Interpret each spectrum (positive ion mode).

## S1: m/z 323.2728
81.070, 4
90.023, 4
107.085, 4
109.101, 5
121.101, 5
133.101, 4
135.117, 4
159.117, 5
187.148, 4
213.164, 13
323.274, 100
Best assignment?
Ion formula probably C24H35+. Confidence 0.77. Eluted at 6.7 min.
Peaks:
- 81.070 C6H9+
- 107.085 C8H11+
- 109.101 C8H13+
- 121.101 C9H13+
- 133.101 C10H13+
- 135.117 C10H15+
- 159.117 C12H15+
- 187.148 C14H19+
- 213.164 C16H21+
- 323.274 C24H35+ (precursor)

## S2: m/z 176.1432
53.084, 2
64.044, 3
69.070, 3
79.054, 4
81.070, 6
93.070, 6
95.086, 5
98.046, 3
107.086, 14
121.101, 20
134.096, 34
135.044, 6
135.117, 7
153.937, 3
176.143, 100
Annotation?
The ion is C12H18N+. Confidence 0.99. Eluted at 6.9 min.
Peaks:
- 69.070 C5H9+
- 79.054 C6H7+ loss of C6H11N
- 81.070 C6H9+ loss of C6H9N
- 93.070 C7H9+ loss of C5H9N
- 95.086 C7H11+ loss of C5H7N
- 107.086 C8H11+ loss of C4H7N
- 121.101 C9H13+ loss of C3H5N
- 134.096 C9H12N+ loss of C3H6
- 135.117 C10H15+ loss of C2H3N
- 176.143 C12H18N+ (precursor)

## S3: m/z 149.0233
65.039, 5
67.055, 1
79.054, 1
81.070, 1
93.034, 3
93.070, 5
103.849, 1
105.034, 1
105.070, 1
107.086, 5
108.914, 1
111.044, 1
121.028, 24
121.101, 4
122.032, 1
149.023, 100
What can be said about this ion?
The ion is C8H5O3+. Confidence 1.00. Eluted at 6.7 min.
Peaks:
- 65.039 C5H5+ loss of C3O3
- 93.034 C6H5O+ loss of C2O2
- 121.028 C7H5O2+ loss of CO
- 149.023 C8H5O3+ (precursor)

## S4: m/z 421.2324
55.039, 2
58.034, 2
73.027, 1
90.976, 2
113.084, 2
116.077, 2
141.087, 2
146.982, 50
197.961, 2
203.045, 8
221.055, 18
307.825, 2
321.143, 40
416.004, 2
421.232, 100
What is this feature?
Likely formula C18H39O7P ([M+Na]+, ion C18H39NaO7P+). Class: Organic phosphoric acids and derivatives. Confidence 1.00. Eluted at 6.5 min.
Ranked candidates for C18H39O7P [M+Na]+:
- Tri(butoxyethyl)phosphate, CCCCOCCOP(=O)(OCCOCCCC)OCCOCCCC, p=0.17
- something else, p=0.83
Peaks:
- 146.982 C2H5NaO4P+
- 203.045 C6H13NaO4P+
- 221.055 C6H15NaO5P+
- 321.143 C12H27NaO6P+
- 421.232 C18H39NaO7P+ (precursor)

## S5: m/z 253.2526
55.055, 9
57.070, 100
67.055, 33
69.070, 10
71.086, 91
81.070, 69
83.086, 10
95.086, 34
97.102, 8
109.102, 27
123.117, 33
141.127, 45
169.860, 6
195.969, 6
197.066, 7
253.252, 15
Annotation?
The ion is C17H33O+. Class: Fatty Acyls. Confidence 1.00. Eluted at 7.1 min.
Peaks:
- 55.055 C4H7+
- 57.070 C4H9+
- 67.055 C5H7+
- 69.070 C5H9+
- 71.086 C5H11+
- 81.070 C6H9+
- 83.086 C6H11+
- 95.086 C7H11+
- 97.102 C7H13+
- 109.102 C8H13+
- 123.117 C9H15+
- 141.127 C9H17O+
- 253.252 C17H33O+ (precursor)

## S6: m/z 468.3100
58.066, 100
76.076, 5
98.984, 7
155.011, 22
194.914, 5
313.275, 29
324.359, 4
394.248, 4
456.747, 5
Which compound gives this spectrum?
The ion is C22H47NO7P+. Class: Glycerophospholipids. Confidence 0.98. Eluted at 6.3 min.
Peaks:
- 58.066 C3H8N+
- 76.076 C3H10NO+
- 98.984 H4O4P+
- 155.011 C3H8O5P+

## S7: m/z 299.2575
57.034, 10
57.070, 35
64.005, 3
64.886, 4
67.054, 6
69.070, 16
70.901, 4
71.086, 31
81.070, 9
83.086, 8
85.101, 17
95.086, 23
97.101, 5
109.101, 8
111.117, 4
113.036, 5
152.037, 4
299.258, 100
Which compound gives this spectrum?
The ion is C18H35O3+. Class: Glycerolipids. Confidence 1.00. Eluted at 6.0 min.
Peaks:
- 57.034 C3H5O+
- 57.070 C4H9+
- 67.054 C5H7+
- 69.070 C5H9+
- 71.086 C5H11+
- 81.070 C6H9+
- 83.086 C6H11+
- 85.101 C6H13+
- 95.086 C7H11+
- 97.101 C7H13+
- 109.101 C8H13+
- 111.117 C8H15+
- 299.258 C18H35O3+ (precursor)

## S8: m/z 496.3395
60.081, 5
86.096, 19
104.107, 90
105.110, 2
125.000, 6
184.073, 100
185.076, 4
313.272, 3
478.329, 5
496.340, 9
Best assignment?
Fragments are those of a lysophosphatidylcholine. Mass fits LPC 16:0, C24H50NO7P, as [M+H]+. Eluted at 6.3 min.
Peaks:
- 60.081 C3H10N+
- 86.096 C5H12N+
- 104.107 C5H14NO+
- 125.000 C2H6O4P+
- 184.073 C5H15NO4P+
- 478.329 C24H49NO6P+ loss of H2O
- 496.340 C24H51NO7P+ (precursor)

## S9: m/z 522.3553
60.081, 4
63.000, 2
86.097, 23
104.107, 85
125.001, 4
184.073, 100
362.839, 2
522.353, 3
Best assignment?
LPC 18:1, C26H52NO7P, [M+H]+; lysophosphatidylcholine by its class-specific fragments. Eluted at 6.5 min.
Peaks:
- 86.097 C5H12N+
- 104.107 C5H14NO+
- 184.073 C5H15NO4P+
- 522.353 C26H53NO7P+ (precursor)

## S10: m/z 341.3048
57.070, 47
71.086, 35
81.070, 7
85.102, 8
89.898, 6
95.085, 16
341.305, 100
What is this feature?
The ion is C21H41O3+. Class: Glycerolipids. Confidence 1.00. Eluted at 7.2 min.
Peaks:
- 57.070 C4H9+
- 71.086 C5H11+
- 81.070 C6H9+
- 85.102 C6H13+
- 95.085 C7H11+
- 341.305 C21H41O3+ (precursor)

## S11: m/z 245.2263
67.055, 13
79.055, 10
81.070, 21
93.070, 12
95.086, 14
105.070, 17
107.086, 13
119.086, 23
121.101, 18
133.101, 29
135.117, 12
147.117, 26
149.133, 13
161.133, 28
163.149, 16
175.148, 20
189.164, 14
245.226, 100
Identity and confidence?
The ion is C18H29+. Confidence 1.00. Eluted at 6.4 min.
Peaks:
- 67.055 C5H7+
- 79.055 C6H7+
- 81.070 C6H9+
- 93.070 C7H9+
- 95.086 C7H11+
- 105.070 C8H9+
- 107.086 C8H11+
- 119.086 C9H11+
- 121.101 C9H13+
- 133.101 C10H13+
- 135.117 C10H15+
- 147.117 C11H15+ loss of C7H14
- 149.133 C11H17+ loss of C7H12
- 161.133 C12H17+ loss of C6H12
- 163.149 C12H19+ loss of C6H10
- 175.148 C13H19+ loss of C5H10
- 189.164 C14H21+ loss of C4H8
- 245.226 C18H29+ (precursor)

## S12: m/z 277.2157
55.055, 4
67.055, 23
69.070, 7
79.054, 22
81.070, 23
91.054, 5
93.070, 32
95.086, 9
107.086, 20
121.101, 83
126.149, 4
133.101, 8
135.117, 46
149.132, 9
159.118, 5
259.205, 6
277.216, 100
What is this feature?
The ion is C18H29O2+. Class: Fatty Acyls. Confidence 1.00. Eluted at 6.2 min.
Peaks:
- 55.055 C4H7+
- 67.055 C5H7+
- 69.070 C5H9+
- 79.054 C6H7+
- 81.070 C6H9+
- 91.054 C7H7+
- 93.070 C7H9+
- 95.086 C7H11+
- 107.086 C8H11+
- 121.101 C9H13+
- 133.101 C10H13+
- 135.117 C10H15+
- 149.132 C11H17+
- 159.118 C12H15+
- 259.205 C18H27O+ loss of H2O
- 277.216 C18H29O2+ (precursor)

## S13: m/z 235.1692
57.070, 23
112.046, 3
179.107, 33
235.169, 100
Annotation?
The ion is C15H23O2+. May be an in-source fragment. Confidence 1.00. Eluted at 6.3 min.
Peaks:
- 57.070 C4H9+
- 179.107 C11H15O2+ loss of C4H8
- 235.169 C15H23O2+ (precursor)

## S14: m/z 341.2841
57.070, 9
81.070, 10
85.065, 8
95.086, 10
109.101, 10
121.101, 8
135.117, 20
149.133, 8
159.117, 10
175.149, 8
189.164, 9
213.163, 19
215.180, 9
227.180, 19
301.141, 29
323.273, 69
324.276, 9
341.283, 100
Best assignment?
The ion is C24H37O+. Class: Steroids and steroid derivatives. Confidence 1.00. Eluted at 6.7 min.
Ranked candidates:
- CC(CCC=O)C1CCC2C3CCC4CC(O)CCC4(C)C3=CCC12C as [M+H-H2O]+, p=0.04
- CC(=O)CCCC1CCC2C3CC=C4CC(O)CCC4(C)C3CCC12C as [M+H-H2O]+, p=0.03
- Lithocholic acid, CC(CCC(=O)O)C1CCC2C3CCC4CC(O)CCC4(C)C3CCC12C as [M+H-2H2O]+, p=0.03
- something else, p=0.90
Peaks:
- 57.070 C4H9+
- 81.070 C6H9+
- 85.065 C5H9O+
- 95.086 C7H11+
- 109.101 C8H13+
- 121.101 C9H13+
- 135.117 C10H15+
- 149.133 C11H17+
- 159.117 C12H15+
- 175.149 C13H19+
- 189.164 C14H21+
- 213.163 C16H21+
- 215.180 C16H23+
- 227.180 C17H23+
- 323.273 C24H35+ loss of H2O
- 341.283 C24H37O+ (precursor)

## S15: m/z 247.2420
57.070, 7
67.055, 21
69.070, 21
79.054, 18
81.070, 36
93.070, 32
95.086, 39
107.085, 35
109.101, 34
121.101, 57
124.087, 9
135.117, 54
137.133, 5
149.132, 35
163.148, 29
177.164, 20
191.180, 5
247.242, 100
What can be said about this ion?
The ion is C18H31+. Confidence 1.00. Eluted at 6.8 min.
Peaks:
- 57.070 C4H9+
- 67.055 C5H7+
- 69.070 C5H9+
- 79.054 C6H7+
- 81.070 C6H9+
- 93.070 C7H9+
- 95.086 C7H11+
- 107.085 C8H11+
- 109.101 C8H13+
- 121.101 C9H13+
- 135.117 C10H15+
- 137.133 C10H17+
- 149.132 C11H17+ loss of C7H14
- 163.148 C12H19+ loss of C6H12
- 177.164 C13H21+ loss of C5H10
- 191.180 C14H23+ loss of C4H8
- 247.242 C18H31+ (precursor)

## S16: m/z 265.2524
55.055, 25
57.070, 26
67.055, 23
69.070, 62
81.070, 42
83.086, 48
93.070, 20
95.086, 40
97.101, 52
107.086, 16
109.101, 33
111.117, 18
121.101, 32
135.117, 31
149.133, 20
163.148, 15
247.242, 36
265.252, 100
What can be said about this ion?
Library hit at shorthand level: FA 18:1 | C18H34O2 | [M+H-H2O]+. (fatty acid). Eluted at 6.8 min.
Peaks:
- 55.055 C4H7+
- 57.070 C4H9+
- 67.055 C5H7+
- 69.070 C5H9+
- 81.070 C6H9+
- 83.086 C6H11+
- 93.070 C7H9+
- 95.086 C7H11+
- 97.101 C7H13+
- 107.086 C8H11+
- 109.101 C8H13+
- 111.117 C8H15+
- 121.101 C9H13+
- 135.117 C10H15+
- 149.133 C11H17+
- 163.148 C12H19+
- 247.242 C18H31+ loss of H2O
- 265.252 C18H33O+ (precursor)

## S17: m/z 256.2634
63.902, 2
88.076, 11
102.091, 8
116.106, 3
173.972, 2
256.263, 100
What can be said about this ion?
Likely formula C16H33NO ([M+H]+, ion C16H34NO+). Confidence 0.94. Eluted at 7.6 min.
Ranked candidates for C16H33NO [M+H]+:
- Palmitamide, CCCCCCCCCCCCCCCC(N)=O, p=0.32
- something else, p=0.68
Peaks:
- 88.076 C4H10NO+
- 102.091 C5H12NO+
- 116.106 C6H14NO+
- 256.263 C16H34NO+ (precursor)

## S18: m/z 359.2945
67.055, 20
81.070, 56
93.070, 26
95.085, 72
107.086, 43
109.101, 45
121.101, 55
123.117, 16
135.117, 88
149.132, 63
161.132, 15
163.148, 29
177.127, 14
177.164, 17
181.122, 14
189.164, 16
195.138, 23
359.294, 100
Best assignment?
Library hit: Lithocholic acid; C24H40O3; [M+H-H2O]+; CC(CCC(=O)O)C1CCC2C3CCC4CC(O)CCC4(C)C3CCC12C. Class: Lipids and lipid-like molecules > Steroids and steroid derivatives. Eluted at 6.7 min.
Peaks:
- 67.055 C5H7+
- 81.070 C6H9+
- 93.070 C7H9+
- 95.085 C7H11+
- 107.086 C8H11+
- 109.101 C8H13+
- 121.101 C9H13+
- 123.117 C9H15+
- 135.117 C10H15+
- 149.132 C11H17+
- 161.132 C12H17+
- 163.148 C12H19+
- 177.127 C12H17O+
- 177.164 C13H21+
- 181.122 C11H17O2+
- 189.164 C14H21+
- 195.138 C12H19O2+
- 359.294 C24H39O2+ (precursor)

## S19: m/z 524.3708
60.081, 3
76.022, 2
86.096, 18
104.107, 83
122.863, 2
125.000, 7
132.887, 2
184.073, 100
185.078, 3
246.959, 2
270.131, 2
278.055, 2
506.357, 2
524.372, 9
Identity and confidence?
Lipid: LPC 18:0 (C26H54NO7P, [M+H]+). Eluted at 6.9 min.
Peaks:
- 86.096 C5H12N+
- 104.107 C5H14NO+
- 125.000 C2H6O4P+
- 184.073 C5H15NO4P+
- 524.372 C26H55NO7P+ (precursor)

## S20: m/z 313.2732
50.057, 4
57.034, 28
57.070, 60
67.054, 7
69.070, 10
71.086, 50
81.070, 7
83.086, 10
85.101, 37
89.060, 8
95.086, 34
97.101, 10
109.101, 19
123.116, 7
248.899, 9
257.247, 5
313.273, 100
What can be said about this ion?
The ion is C19H37O3+. Class: Glycerolipids. May be an in-source fragment. Confidence 1.00. Eluted at 6.0 min.
Peaks:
- 57.034 C3H5O+
- 57.070 C4H9+
- 67.054 C5H7+
- 69.070 C5H9+
- 71.086 C5H11+
- 81.070 C6H9+
- 83.086 C6H11+
- 85.101 C6H13+
- 95.086 C7H11+
- 97.101 C7H13+
- 109.101 C8H13+
- 123.116 C9H15+
- 257.247 C16H33O2+ loss of C3H4O
- 313.273 C19H37O3+ (precursor)

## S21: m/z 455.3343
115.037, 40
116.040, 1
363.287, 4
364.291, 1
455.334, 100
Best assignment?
Likely formula C24H48O6 ([M+Na]+, ion C24H48NaO6+). Class: Fatty Acyls. Confidence 1.00. Eluted at 7.0 min.
Peaks:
- 115.037 C3H8NaO3+
- 363.287 C21H40NaO3+ loss of C3H8O3
- 455.334 C24H48NaO6+ (precursor)

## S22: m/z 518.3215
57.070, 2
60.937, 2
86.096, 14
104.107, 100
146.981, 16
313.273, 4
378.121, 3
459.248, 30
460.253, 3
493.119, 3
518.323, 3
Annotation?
LPC 16:0, C24H50NO7P, [M+Na]+ (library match). (lysophosphatidylcholine). Eluted at 6.3 min.
Peaks:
- 57.070 C4H9+
- 86.096 C5H12N+
- 104.107 C5H14NO+
- 146.981 C2H5NaO4P+
- 313.273 C19H37O3+
- 459.248 C21H41NaO7P+ loss of C3H9N
- 518.323 C24H50NNaO7P+ (precursor)

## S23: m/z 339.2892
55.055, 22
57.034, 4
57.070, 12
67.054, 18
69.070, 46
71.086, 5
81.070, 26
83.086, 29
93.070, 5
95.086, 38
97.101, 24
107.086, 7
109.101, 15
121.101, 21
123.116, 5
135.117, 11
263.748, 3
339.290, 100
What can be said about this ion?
Likely formula C21H40O4 ([M+H-H2O]+, ion C21H39O3+). Class: Glycerolipids. Confidence 0.97. Eluted at 6.7 min.
Peaks:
- 55.055 C4H7+
- 57.034 C3H5O+
- 57.070 C4H9+
- 67.054 C5H7+
- 69.070 C5H9+
- 71.086 C5H11+
- 81.070 C6H9+
- 83.086 C6H11+
- 93.070 C7H9+
- 95.086 C7H11+
- 97.101 C7H13+
- 107.086 C8H11+
- 109.101 C8H13+
- 121.101 C9H13+
- 123.116 C9H15+
- 135.117 C10H15+
- 339.290 C21H39O3+ (precursor)

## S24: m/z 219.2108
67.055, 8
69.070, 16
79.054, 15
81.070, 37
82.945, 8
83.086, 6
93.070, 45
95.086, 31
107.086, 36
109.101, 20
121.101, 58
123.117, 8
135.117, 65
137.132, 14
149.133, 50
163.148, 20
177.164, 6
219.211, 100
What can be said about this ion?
The ion is C16H27+. Confidence 1.00. Eluted at 6.1 min.
Peaks:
- 67.055 C5H7+
- 69.070 C5H9+
- 79.054 C6H7+
- 81.070 C6H9+
- 83.086 C6H11+
- 93.070 C7H9+
- 95.086 C7H11+
- 107.086 C8H11+
- 109.101 C8H13+
- 121.101 C9H13+ loss of C7H14
- 123.117 C9H15+ loss of C7H12
- 135.117 C10H15+ loss of C6H12
- 137.132 C10H17+ loss of C6H10
- 149.133 C11H17+ loss of C5H10
- 163.148 C12H19+ loss of C4H8
- 177.164 C13H21+ loss of C3H6
- 219.211 C16H27+ (precursor)

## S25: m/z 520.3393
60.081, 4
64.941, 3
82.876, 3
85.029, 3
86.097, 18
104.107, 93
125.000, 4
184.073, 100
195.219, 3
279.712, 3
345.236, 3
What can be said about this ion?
lysophosphatidylcholine; LPC 18:2; C26H50NO7P; [M+H]+. Eluted at 6.1 min.
Peaks:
- 60.081 C3H10N+
- 86.097 C5H12N+
- 104.107 C5H14NO+
- 184.073 C5H15NO4P+

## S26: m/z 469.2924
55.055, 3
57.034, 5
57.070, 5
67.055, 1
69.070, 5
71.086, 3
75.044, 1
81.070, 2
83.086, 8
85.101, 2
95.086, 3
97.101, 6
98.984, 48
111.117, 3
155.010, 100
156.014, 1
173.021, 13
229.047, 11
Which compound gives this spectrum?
[M+H]+ of LPG O-16:1, C22H45O8P. Confidence 0.93. Eluted at 6.8 min.
Peaks:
- 57.034 C3H5O+
- 57.070 C4H9+
- 69.070 C5H9+
- 83.086 C6H11+
- 97.101 C7H13+
- 98.984 H4O4P+
- 155.010 C3H8O5P+
- 173.021 C3H10O6P+
- 229.047 C6H14O7P+

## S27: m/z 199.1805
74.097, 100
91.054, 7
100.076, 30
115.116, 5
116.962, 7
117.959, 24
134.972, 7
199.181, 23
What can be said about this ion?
Likely formula C11H22N2O ([M+H]+, ion C11H23N2O+). Class: Organic carbonic acids and derivatives. Confidence 0.91. Eluted at 6.7 min.
Ranked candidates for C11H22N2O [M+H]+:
- 3-cyclohexyl-1,1-diethylurea, CCN(CC)C(=O)NC1CCCCC1, p=0.20
- something else, p=0.80
Peaks:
- 74.097 C4H12N+
- 91.054 C7H7+
- 100.076 C5H10NO+ loss of C6H13N
- 199.181 C11H23N2O+ (precursor)

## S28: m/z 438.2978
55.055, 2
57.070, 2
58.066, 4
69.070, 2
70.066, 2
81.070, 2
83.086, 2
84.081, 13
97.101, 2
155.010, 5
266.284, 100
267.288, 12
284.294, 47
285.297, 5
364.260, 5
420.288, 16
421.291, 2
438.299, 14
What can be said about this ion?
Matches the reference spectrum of LPE O-16:1: C21H44NO6P, ion [M+H]+. Belongs to ether lysophosphatidylethanolamine. Eluted at 6.3 min.
Peaks:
- 81.070 C6H9+
- 83.086 C6H11+
- 84.081 C5H10N+
- 97.101 C7H13+
- 155.010 C3H8O5P+
- 266.284 C18H36N+
- 284.294 C18H38NO+
- 364.260 C18H39NO4P+ loss of C3H6O2
- 420.288 C21H43NO5P+ loss of H2O
- 438.299 C21H45NO6P+ (precursor)

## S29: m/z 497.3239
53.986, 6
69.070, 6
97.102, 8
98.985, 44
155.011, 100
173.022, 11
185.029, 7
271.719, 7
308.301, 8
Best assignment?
[M+H]+ of LPG O-18:1, C24H49O8P. Confidence 0.91. Eluted at 7.7 min.
Peaks:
- 69.070 C5H9+
- 97.102 C7H13+
- 98.985 H4O4P+
- 155.011 C3H8O5P+
- 173.022 C3H10O6P+

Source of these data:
Source: Rattus
MS platform: Q Exactive
Preparation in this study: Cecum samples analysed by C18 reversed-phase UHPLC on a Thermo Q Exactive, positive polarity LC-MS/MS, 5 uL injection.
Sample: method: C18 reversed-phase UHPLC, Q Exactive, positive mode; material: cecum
Data set: SEED - Rat Cecum
